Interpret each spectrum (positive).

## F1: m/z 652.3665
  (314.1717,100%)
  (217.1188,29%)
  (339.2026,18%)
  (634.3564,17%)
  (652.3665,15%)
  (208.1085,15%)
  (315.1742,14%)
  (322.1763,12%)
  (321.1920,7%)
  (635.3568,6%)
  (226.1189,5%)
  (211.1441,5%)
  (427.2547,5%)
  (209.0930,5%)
Ion C30H50N7O9+, likely [M+H]+ of C30H49N7O9; structure open. Class: Polypeptides. RT = 2.5 min.
Assigned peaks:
208.1085: C10H14N3O2+
209.0930: C10H13N2O3+
211.1441: C11H19N2O2+
226.1189: C10H16N3O3+
634.3564: C30H48N7O8+ loss of H2O
652.3665: precursor
Chance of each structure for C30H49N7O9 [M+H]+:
CC(C)CC(NC(=O)C1CCCN1C(=O)C(N)CCC(N)=O)C(=O)N1CCCC1C(=O)N1CCCC1C(=O)NC(C(=O)O)C(C)O (in silico) 0.16
none of these 0.84

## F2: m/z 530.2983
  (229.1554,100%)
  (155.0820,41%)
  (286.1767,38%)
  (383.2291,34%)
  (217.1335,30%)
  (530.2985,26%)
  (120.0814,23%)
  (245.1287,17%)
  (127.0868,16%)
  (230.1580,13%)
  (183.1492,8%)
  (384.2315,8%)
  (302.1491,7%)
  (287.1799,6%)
Ion C27H40N5O6+, likely [M+H]+ of C27H39N5O6; structure open. Class: Polypeptides. RT = 3.5 min.
Assigned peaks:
120.0814: C8H10N+
127.0868: C6H11N2O+
155.0820: C7H11N2O2+
183.1492: C10H19N2O+
217.1335: C13H17N2O+
229.1554: C11H21N2O3+
245.1287: C14H17N2O2+
286.1767: C13H24N3O4+
530.2985: precursor
Chance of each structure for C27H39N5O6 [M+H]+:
CCC(C)C(NC(=O)C1CCCN1C(=O)CNC(=O)C1CCCN1C(=O)C(N)Cc1ccccc1)C(=O)O 0.30
CC(C)CC(NC(=O)C1CCCN1C(=O)CNC(=O)C1CCCN1C(=O)C(N)Cc1ccccc1)C(=O)O (in silico) 0.07
none of these 0.63

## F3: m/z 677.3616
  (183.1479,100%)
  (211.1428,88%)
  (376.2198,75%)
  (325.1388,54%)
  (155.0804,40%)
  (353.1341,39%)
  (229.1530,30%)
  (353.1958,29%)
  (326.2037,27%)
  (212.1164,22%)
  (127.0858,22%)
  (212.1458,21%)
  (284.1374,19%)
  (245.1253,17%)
Ion C36H49N6O7+, likely [M+H]+ of C36H48N6O7; structure open. Class: Polypeptides. RT = 4.3 min.
Assigned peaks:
127.0858: C6H11N2O+
229.1530: C11H21N2O3+
245.1253: C9H17N4O4+
326.2037: C11H28N5O6+

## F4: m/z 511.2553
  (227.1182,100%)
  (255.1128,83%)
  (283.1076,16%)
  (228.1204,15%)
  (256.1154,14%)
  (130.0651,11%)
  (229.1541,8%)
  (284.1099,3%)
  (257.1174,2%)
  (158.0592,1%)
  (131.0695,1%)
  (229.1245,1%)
Ion C27H35N4O6+, likely [M+H]+ of C27H34N4O6; structure open. RT = 4.4 min.
Assigned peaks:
130.0651: C9H8N+
227.1182: C14H15N2O+
229.1541: C11H21N2O3+
255.1128: C15H15N2O2+
283.1076: C16H15N2O3+

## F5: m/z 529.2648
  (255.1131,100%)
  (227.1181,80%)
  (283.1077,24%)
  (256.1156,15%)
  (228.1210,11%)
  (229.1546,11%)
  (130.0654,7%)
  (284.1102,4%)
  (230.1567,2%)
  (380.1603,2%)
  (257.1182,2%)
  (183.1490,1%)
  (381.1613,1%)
The ion is C27H37N4O7+. This ion alone may not settle the call. RT = 4.4 min.
Assigned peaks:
130.0654: C9H8N+
227.1181: C14H15N2O+
229.1546: C11H21N2O3+
255.1131: C15H15N2O2+
283.1077: C16H15N2O3+

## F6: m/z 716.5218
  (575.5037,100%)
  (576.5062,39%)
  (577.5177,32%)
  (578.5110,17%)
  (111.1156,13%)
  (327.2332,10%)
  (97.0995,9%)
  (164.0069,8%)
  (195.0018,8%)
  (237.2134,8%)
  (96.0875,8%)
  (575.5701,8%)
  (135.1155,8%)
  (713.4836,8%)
The ion is C39H75NO8P+. Class: Glycerophospholipids. RT = 8.2 min.
Assigned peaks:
97.0995: C7H13+
111.1156: C8H15+
135.1155: C10H15+
575.5037: C37H67O4+

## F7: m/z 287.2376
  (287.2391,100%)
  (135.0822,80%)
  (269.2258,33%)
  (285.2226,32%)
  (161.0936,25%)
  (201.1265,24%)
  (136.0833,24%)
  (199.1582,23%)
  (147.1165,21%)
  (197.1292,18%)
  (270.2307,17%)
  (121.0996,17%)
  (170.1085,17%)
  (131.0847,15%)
The ion is C20H31O+. RT = 8.2 min.
Assigned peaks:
121.0996: C9H13+
131.0847: C10H11+
135.0822: C9H11O+
147.1165: C11H15+
201.1265: C14H17O+ loss of C6H14
269.2258: C20H29+ loss of H2O
287.2391: precursor

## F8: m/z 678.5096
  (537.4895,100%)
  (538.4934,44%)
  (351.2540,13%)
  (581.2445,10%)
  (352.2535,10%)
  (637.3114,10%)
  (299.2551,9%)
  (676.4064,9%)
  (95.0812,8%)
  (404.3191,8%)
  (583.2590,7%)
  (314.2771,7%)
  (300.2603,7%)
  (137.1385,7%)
Level 3: PE 31:0 | C36H72NO8P | [M+H]+. RT = 8.4 min.
Assigned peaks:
299.2551: C18H35O3+
351.2540: C21H35O4+
537.4895: C34H65O4+

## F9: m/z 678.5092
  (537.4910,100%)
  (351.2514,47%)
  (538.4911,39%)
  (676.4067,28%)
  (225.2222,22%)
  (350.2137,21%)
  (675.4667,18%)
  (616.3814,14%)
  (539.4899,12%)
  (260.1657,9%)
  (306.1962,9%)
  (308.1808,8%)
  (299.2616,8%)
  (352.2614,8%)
phosphatidylethanolamine; PE 31:0; C36H72NO8P; [M+H]+. RT = 8.4 min.
Assigned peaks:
225.2222: C15H29O+
260.1657: C16H22NO2+
351.2514: C21H35O4+
537.4910: C34H65O4+

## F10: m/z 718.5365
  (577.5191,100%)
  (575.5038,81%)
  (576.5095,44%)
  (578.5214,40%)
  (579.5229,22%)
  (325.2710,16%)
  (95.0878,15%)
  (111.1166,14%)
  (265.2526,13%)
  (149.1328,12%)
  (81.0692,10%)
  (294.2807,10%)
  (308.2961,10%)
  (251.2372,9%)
Level 3: PE 34:1 | C39H76NO8P | [M+H]+. RT = 8.9 min.
Assigned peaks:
81.0692: C6H9+
111.1166: C8H15+
149.1328: C11H17+
251.2372: C17H31O+
265.2526: C18H33O+
294.2807: C19H36NO+
308.2961: C20H38NO+
325.2710: C20H37O3+
575.5038: C37H67O4+
576.5095: C33H71NO4P+
577.5191: C37H69O4+

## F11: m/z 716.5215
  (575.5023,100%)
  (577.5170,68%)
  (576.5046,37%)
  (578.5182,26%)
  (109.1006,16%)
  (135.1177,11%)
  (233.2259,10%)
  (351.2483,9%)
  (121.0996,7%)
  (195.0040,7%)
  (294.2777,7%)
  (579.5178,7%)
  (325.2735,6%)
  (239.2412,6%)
Level 3: PE 34:2 | C39H74NO8P | [M+H]+. RT = 8.9 min.
Assigned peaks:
109.1006: C8H13+
121.0996: C9H13+
135.1177: C10H15+
195.0040: C5H8O6P+
233.2259: C17H29+
294.2777: C19H36NO+
325.2735: C20H37O3+
575.5023: C37H67O4+
579.5178: C33H72O5P+

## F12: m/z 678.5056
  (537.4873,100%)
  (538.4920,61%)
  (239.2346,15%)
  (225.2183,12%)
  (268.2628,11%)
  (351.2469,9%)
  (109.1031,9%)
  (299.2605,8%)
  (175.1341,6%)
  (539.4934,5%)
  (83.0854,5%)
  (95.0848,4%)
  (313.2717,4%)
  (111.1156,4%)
Lipid: PE 31:0 (C36H72NO8P, [M+H]+). Sum composition; the individual chains are not resolved. RT = 8.9 min.
Assigned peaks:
83.0854: C6H11+
95.0848: C7H11+
109.1031: C8H13+
111.1156: C8H15+
175.1341: C9H19O3+
239.2346: C16H31O+
268.2628: C17H34NO+
299.2605: C18H35O3+
313.2717: C19H37O3+
537.4873: C34H65O4+

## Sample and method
Source given for the study: environmental samples
Acquired on: maXis
Preparation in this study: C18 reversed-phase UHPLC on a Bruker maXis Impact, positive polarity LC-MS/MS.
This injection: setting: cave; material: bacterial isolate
Project: Cave Bacteria Metabolic Profiling
